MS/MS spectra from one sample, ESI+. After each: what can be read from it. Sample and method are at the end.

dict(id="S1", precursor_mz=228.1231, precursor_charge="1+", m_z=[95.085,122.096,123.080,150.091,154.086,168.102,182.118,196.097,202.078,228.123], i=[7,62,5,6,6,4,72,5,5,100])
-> Ion C11H18NO4+, likely [M+H]+ of C11H17NO4; structure open. Likely class: Carboxylic acids and derivatives. tR 167 s.
Ranked candidates for C11H17NO4 [M+H]+: C=C(C)C1CNC(C(=O)O)C1CC(=O)OC (in silico), p=0.15; something else, p=0.85
Fragment ions: 95.085 = C7H11+; 122.096 = C8H12N+; 150.091 = C9H12NO+ loss of C2H6O3; 154.086 = C8H12NO2+ loss of C3H6O2; 168.102 = C9H14NO2+ loss of C2H4O2; 182.118 = C10H16NO2+ loss of CH2O2; 196.097 = C10H14NO3+ loss of CH4O; 228.123 = C11H18NO4+ (precursor)

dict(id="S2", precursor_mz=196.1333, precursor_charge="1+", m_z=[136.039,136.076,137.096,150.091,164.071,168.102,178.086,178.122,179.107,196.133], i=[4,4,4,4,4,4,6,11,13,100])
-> Ion formula C11H18NO2+; adduct and structure open. tR 161 s.
Fragment ions: 136.076 = C8H10NO+ loss of C3H8O; 137.096 = C9H13O+ loss of C2H5NO; 150.091 = C9H12NO+ loss of C2H6O; 168.102 = C9H14NO2+ loss of C2H4; 178.122 = C11H16NO+ loss of H2O; 179.107 = C11H15O2+ loss of NH3; 196.133 = C11H18NO2+ (precursor)

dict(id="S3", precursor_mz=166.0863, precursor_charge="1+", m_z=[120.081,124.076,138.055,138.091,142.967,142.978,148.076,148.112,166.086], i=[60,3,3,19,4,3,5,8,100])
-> Ion formula C9H12NO2+; adduct and structure open. Likely class: Carboxylic acids and derivatives. Possibly formed in the source. tR 157 s.
Fragment ions: 120.081 = C8H10N+ loss of CH2O2; 124.076 = C7H10NO+ loss of C2H2O; 138.055 = C7H8NO2+ loss of C2H4; 138.091 = C8H12NO+ loss of CO; 148.076 = C9H10NO+ loss of H2O; 166.086 = C9H12NO2+ (precursor)

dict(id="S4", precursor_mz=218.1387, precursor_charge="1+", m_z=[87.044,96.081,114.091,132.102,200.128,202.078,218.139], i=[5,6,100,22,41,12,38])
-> Ion formula C10H20NO4+; adduct and structure open. tR 154 s.
Fragment ions: 87.044 = C4H7O2+; 96.081 = C6H10N+; 114.091 = C6H12NO+; 132.102 = C6H14NO2+ loss of C4H6O2; 200.128 = C10H18NO3+ loss of H2O; 218.139 = C10H20NO4+ (precursor)

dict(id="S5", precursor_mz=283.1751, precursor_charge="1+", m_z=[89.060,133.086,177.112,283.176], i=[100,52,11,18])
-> Putatively Hexaethylene glycol (C12H26O7, [M+H]+): OCCOCCOCCOCCOCCOCCO. Belongs to Organic oxygen compounds > Organooxygen compounds. tR 159 s.
Fragment ions: 89.060 = C4H9O2+ (piece *CCOCCO); 133.086 = C6H13O3+ (piece *CCOCCOCCO); 177.112 = C8H17O4+ (piece *CCOCCOCCOCCO); 283.176 = C12H27O7+ (precursor)

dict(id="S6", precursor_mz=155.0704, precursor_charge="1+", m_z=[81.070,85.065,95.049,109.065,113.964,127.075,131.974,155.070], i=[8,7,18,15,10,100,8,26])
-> Ion formula C8H11O3+; adduct and structure open. tR 141 s.
Fragment ions: 81.070 = C6H9+ loss of C2H2O3; 85.065 = C5H9O+ loss of C3H2O2; 95.049 = C6H7O+ loss of C2H4O2; 109.065 = C7H9O+ loss of CH2O2; 127.075 = C7H11O2+ loss of CO; 155.070 = C8H11O3+ (precursor)

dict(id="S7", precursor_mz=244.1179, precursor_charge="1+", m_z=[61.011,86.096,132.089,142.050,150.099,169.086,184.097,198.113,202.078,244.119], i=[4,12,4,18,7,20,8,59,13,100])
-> Ion formula C11H18NO5+; adduct and structure open. Likely class: Carboxylic acids and derivatives. tR 162 s.
Fragment ions: 86.096 = C5H12N+; 142.050 = C6H8NO3+; 169.086 = C9H13O3+ loss of C2H5NO2; 184.097 = C9H14NO3+ loss of C2H4O2; 198.113 = C10H16NO3+ loss of CH2O2; 244.119 = C11H18NO5+ (precursor)

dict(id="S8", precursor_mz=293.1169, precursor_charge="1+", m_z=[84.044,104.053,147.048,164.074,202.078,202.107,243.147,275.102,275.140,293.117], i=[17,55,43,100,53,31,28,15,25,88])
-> Ion C11H21N2O5S+, likely [M+H]+ of C11H20N2O5S; structure open. Likely class: Carboxylic acids and derivatives. tR 165 s.
Ranked candidates for C11H20N2O5S [M+H]+: COC(=O)C(CCSC)NC(=O)CCC(N)C(=O)O (in silico), p=0.16; something else, p=0.84
Fragment ions: 84.044 = C4H6NO+; 104.053 = C4H10NS+; 147.048 = C6H11O2S+; 164.074 = C6H14NO2S+; 202.107 = C9H16NO4+ loss of C2H5NOS; 293.117 = C11H21N2O5S+ (precursor)

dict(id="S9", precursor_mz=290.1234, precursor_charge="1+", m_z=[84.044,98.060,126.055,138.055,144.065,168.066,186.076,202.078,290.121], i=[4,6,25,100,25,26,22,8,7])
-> Ion formula C12H20NO7+; adduct and structure open. Likely class: Organooxygen compounds. tR 150 s.
Fragment ions: 84.044 = C4H6NO+; 98.060 = C5H8NO+; 126.055 = C6H8NO2+; 138.055 = C7H8NO2+; 144.065 = C6H10NO3+; 168.066 = C8H10NO3+; 186.076 = C8H12NO4+; 290.121 = C12H20NO7+ (precursor)

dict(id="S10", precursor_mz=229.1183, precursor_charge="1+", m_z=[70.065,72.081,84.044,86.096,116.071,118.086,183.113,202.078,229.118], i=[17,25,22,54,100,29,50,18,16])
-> Ion C10H17N2O4+, likely [M+H]+ of C10H16N2O4; structure open. Likely class: Carboxylic acids and derivatives. tR 147 s.
Ranked candidates for C10H16N2O4 [M+H]+: Pyroglutamylvaline, CC(C)C(NC(=O)C1CCC(=O)N1)C(=O)O, p=0.24; Hydroxyprolyl-Proline, O=C(O)C1CCCN1C(=O)C1CC(O)CN1, p=0.03; CC(C)C(N)C(=O)N1C(=O)CCC1C(=O)O, p=0.03; something else, p=0.70
Fragment ions: 70.065 = C4H8N+; 72.081 = C4H10N+; 84.044 = C4H6NO+; 86.096 = C5H12N+; 116.071 = C5H10NO2+; 118.086 = C5H12NO2+; 183.113 = C9H15N2O2+ loss of CH2O2; 229.118 = C10H17N2O4+ (precursor)

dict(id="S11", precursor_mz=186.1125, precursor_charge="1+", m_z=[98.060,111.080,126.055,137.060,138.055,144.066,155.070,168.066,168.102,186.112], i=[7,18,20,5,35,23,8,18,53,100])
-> Ion formula C9H16NO3+; adduct and structure open. tR 141 s.
Fragment ions: 98.060 = C5H8NO+ loss of C4H8O2; 111.080 = C7H11O+ loss of C2H5NO2; 126.055 = C6H8NO2+ loss of C3H8O; 137.060 = C8H9O2+ loss of CH7NO; 138.055 = C7H8NO2+ loss of C2H8O; 144.066 = C6H10NO3+ loss of C3H6; 155.070 = C8H11O3+ loss of CH5N; 168.102 = C9H14NO2+ loss of H2O; 186.112 = C9H16NO3+ (precursor)

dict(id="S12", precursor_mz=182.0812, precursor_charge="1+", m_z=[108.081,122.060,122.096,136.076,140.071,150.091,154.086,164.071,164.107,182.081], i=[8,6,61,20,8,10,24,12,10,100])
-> Ion formula C9H12NO3+; adduct and structure open. tR 167 s.
Fragment ions: 108.081 = C7H10N+ loss of C2H2O3; 122.060 = C7H8NO+ loss of C2H4O2; 136.076 = C8H10NO+ loss of CH2O2; 140.071 = C7H10NO2+ loss of C2H2O; 154.086 = C8H12NO2+ loss of CO; 164.071 = C9H10NO2+ loss of H2O; 182.081 = C9H12NO3+ (precursor)

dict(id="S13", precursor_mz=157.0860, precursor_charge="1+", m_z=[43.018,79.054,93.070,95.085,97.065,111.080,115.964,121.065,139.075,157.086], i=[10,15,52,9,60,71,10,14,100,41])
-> Ion C8H13O3+, likely [M+H]+ of C8H12O3; structure open. tR 167 s.
Ranked candidates for C8H12O3 [M+H]+: 5-(3-oxobutyl)oxolan-2-one, CC(=O)CCC1CCC(=O)O1, p=0.16; 6-(2-oxopropyl)oxan-2-one, CC(=O)CC1CCCC(=O)O1, p=0.06; something else, p=0.78
Fragment ions: 43.018 = C2H3O+; 79.054 = C6H7+ loss of C2H6O3; 93.070 = C7H9+ loss of CH2O2 + H2O; 95.085 = C7H11+ loss of CH2O3; 97.065 = C6H9O+ loss of C2H4O2; 111.080 = C7H11O+ loss of CH2O2; 121.065 = C8H9O+ loss of 2 H2O; 139.075 = C8H11O2+ loss of H2O; 157.086 = C8H13O3+ (precursor)

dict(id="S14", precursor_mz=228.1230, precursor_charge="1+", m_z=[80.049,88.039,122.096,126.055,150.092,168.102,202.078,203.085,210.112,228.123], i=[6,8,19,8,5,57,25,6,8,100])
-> Ion formula C11H18NO4+; adduct and structure open. Likely class: Carboxylic acids and derivatives. tR 144 s.
Fragment ions: 80.049 = C5H6N+; 88.039 = C3H6NO2+; 122.096 = C8H12N+; 126.055 = C6H8NO2+; 150.092 = C9H12NO+ loss of C2H6O3; 168.102 = C9H14NO2+ loss of C2H4O2; 210.112 = C11H16NO3+ loss of H2O; 228.123 = C11H18NO4+ (precursor)

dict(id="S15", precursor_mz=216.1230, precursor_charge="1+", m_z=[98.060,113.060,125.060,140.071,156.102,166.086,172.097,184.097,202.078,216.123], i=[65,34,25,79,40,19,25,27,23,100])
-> Ion formula C10H18NO4+; adduct and structure open. tR 135 s.
Fragment ions: 98.060 = C5H8NO+; 113.060 = C6H9O2+; 125.060 = C7H9O2+ loss of C3H9NO2; 140.071 = C7H10NO2+ loss of C3H8O2; 156.102 = C8H14NO2+ loss of C2H4O2; 166.086 = C9H12NO2+ loss of CH6O2; 172.097 = C8H14NO3+ loss of C2H4O; 184.097 = C9H14NO3+ loss of CH4O; 216.123 = C10H18NO4+ (precursor)

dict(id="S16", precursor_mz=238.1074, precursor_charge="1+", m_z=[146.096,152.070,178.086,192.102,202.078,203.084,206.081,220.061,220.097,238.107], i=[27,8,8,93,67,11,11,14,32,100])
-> Ion C12H16NO4+, likely [M+H]+ of C12H15NO4; structure open. Likely class: Carboxylic acids and derivatives. tR 131 s.
Fragment ions: 146.096 = C10H12N+ loss of C2H4O4; 152.070 = C8H10NO2+ loss of C4H6O2; 178.086 = C10H12NO2+ loss of C2H4O2; 192.102 = C11H14NO2+ loss of CH2O2; 206.081 = C11H12NO3+ loss of CH4O; 220.097 = C12H14NO3+ loss of H2O; 238.107 = C12H16NO4+ (precursor)

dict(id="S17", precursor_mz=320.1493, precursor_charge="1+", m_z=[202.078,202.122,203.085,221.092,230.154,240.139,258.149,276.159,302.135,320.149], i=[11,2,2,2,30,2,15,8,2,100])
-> Ion C17H22NO5+, likely [M+H]+ of C17H21NO5; structure open. tR 160 s.
Fragment ions: 202.122 = C13H16NO+; 230.154 = C15H20NO+ loss of C2H2O4; 240.139 = C16H18NO+ loss of CH4O4; 258.149 = C16H20NO2+ loss of CH2O3; 276.159 = C16H22NO3+ loss of CO2; 320.149 = C17H22NO5+ (precursor)

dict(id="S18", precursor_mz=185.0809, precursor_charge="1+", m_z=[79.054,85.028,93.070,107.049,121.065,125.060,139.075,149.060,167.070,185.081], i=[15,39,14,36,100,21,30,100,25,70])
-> Ion formula C9H13O4+; adduct and structure open. tR 156 s.
Fragment ions: 79.054 = C6H7+; 85.028 = C4H5O2+; 93.070 = C7H9+ loss of C2H4O4; 107.049 = C7H7O+ loss of C2H6O3; 121.065 = C8H9O+ loss of CH2O2 + H2O; 125.060 = C7H9O2+ loss of C2H4O2; 139.075 = C8H11O2+ loss of CH2O2; 149.060 = C9H9O2+ loss of 2 H2O; 167.070 = C9H11O3+ loss of H2O; 185.081 = C9H13O4+ (precursor)

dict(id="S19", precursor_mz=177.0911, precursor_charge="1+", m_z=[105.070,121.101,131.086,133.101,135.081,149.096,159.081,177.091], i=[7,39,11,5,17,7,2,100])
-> Ion formula C11H13O2+; adduct and structure open. tR 165 s.
Fragment ions: 105.070 = C8H9+ loss of C3H4O2; 131.086 = C10H11+ loss of CH2O2; 133.101 = C10H13+ loss of CO2; 135.081 = C9H11O+ loss of C2H2O; 149.096 = C10H13O+ loss of CO; 159.081 = C11H11O+ loss of H2O; 177.091 = C11H13O2+ (precursor)

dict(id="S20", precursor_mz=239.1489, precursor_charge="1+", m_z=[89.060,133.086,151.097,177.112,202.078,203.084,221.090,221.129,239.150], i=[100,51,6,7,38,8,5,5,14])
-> Ion C10H23O6+, likely [M+H]+ of C10H22O6; structure open. tR 139 s.
Ranked candidates for C10H22O6 [M+H]+: pentaethylene glycol, OCCOCCOCCOCCOCCO, p=0.43; something else, p=0.57
Fragment ions: 89.060 = C4H9O2+; 133.086 = C6H13O3+; 151.097 = C6H15O4+ loss of C4H8O2; 177.112 = C8H17O4+ loss of C2H6O2; 239.150 = C10H23O6+ (precursor)

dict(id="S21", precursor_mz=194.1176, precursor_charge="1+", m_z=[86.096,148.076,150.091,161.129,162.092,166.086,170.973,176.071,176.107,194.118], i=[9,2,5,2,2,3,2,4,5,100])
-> Ion formula C11H16NO2+; adduct and structure open. tR 164 s.
Fragment ions: 86.096 = C5H12N+; 148.076 = C9H10NO+ loss of C2H6O; 150.091 = C9H12NO+ loss of C2H4O; 162.092 = C10H12NO+ loss of CH4O; 166.086 = C9H12NO2+ loss of C2H4; 176.107 = C11H14NO+ loss of H2O; 194.118 = C11H16NO2+ (precursor)

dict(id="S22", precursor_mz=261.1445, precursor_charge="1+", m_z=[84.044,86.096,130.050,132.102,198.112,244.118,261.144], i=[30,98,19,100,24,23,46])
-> gamma-Glutamylleucine, C11H20N2O5, [M+H]+, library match (level 2). SMILES CC(C)CC(NC(=O)CCC(N)C(=O)O)C(=O)O A positional isomer or stereoisomer could give the same spectrum. Class: Organic acids and derivatives / Carboxylic acids and derivatives. tR 160 s.
Fragment ions: 84.044 = C4H6NO+; 86.096 = C5H12N+; 130.050 = C5H8NO3+; 132.102 = C6H14NO2+; 198.112 = C10H16NO3+ loss of CH5NO2; 244.118 = C11H18NO5+ loss of NH3; 261.144 = C11H21N2O5+ (precursor)

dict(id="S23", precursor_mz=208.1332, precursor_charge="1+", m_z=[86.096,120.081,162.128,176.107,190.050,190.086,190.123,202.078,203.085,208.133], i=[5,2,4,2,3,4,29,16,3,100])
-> Ion formula C12H18NO2+; adduct and structure open. tR 168 s.
Fragment ions: 86.096 = C5H12N+; 120.081 = C8H10N+ loss of C4H8O2; 162.128 = C11H16N+ loss of CH2O2; 176.107 = C11H14NO+ loss of CH4O; 190.123 = C12H16NO+ loss of H2O; 208.133 = C12H18NO2+ (precursor)

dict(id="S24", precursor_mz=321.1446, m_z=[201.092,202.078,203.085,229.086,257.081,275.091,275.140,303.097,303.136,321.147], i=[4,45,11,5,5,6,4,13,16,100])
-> Unknown. tR 157 s.

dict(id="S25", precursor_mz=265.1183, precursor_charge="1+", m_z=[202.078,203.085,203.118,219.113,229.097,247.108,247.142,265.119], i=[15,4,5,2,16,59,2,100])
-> Ion C13H17N2O4+, likely [M+H]+ of C13H16N2O4; structure open. tR 153 s.
Fragment ions: 203.118 = C12H15N2O+ loss of CH2O3; 219.113 = C12H15N2O2+ loss of CH2O2; 229.097 = C13H13N2O2+ loss of 2 H2O; 247.108 = C13H15N2O3+ loss of H2O; 265.119 = C13H17N2O4+ (precursor)

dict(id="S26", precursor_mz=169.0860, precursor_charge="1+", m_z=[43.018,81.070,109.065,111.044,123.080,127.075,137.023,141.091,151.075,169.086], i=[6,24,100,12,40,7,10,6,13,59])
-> Ion formula C9H13O3+; adduct and structure open. tR 165 s.
Fragment ions: 43.018 = C2H3O+; 81.070 = C6H9+ loss of C3H4O3; 109.065 = C7H9O+ loss of C2H4O2; 111.044 = C6H7O2+ loss of C3H6O; 127.075 = C7H11O2+ loss of C2H2O; 141.091 = C8H13O2+ loss of CO; 151.075 = C9H11O2+ loss of H2O; 169.086 = C9H13O3+ (precursor)

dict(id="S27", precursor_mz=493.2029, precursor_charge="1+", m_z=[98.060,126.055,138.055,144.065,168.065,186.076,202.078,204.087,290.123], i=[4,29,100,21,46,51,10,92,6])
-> Ion C20H33N2O12+, likely [M+H]+ of C20H32N2O12; structure open. Likely class: Organooxygen compounds. tR 141 s.
Fragment ions: 98.060 = C5H8NO+; 126.055 = C6H8NO2+; 138.055 = C7H8NO2+; 144.065 = C6H10NO3+; 168.065 = C8H10NO3+; 186.076 = C8H12NO4+; 204.087 = C8H14NO5+; 290.123 = C12H20NO7+

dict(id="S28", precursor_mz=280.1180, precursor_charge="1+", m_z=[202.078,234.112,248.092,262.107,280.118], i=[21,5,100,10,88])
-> Tentative composition C14H18NO5+. tR 168 s.
Fragment ions: 234.112 = C13H16NO3+ loss of CH2O2; 248.092 = C13H14NO4+ loss of CH4O; 262.107 = C14H16NO4+ loss of H2O; 280.118 = C14H18NO5+ (precursor)

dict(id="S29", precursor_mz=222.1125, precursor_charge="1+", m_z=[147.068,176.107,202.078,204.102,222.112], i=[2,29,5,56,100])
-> Ion C12H16NO3+, likely [M+H]+ of C12H15NO3; structure open. tR 144 s.
Fragment ions: 176.107 = C11H14NO+ loss of CH2O2; 204.102 = C12H14NO2+ loss of H2O; 222.112 = C12H16NO3+ (precursor)

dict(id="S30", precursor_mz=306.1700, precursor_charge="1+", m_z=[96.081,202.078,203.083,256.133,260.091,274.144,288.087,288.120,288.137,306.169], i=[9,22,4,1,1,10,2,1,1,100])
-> Ion C17H24NO4+, likely [M+H]+ of C17H23NO4; structure open. tR 134 s.
Fragment ions: 96.081 = C6H10N+; 256.133 = C16H18NO2+ loss of CH6O2; 274.144 = C16H20NO3+ loss of CH4O; 306.169 = C17H24NO4+ (precursor)

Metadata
Listed for the study as a whole: Synechococcus, environmental samples
Acquired on: Orbitrap Exploris 480
Run details: material: DOM extract with high algal extract (45 ug); method: Pos mode, MS2, Orbitrap Exploris 480, C18
Study: DOM Interlab Ring Trial LCMS - Lab 26
Repository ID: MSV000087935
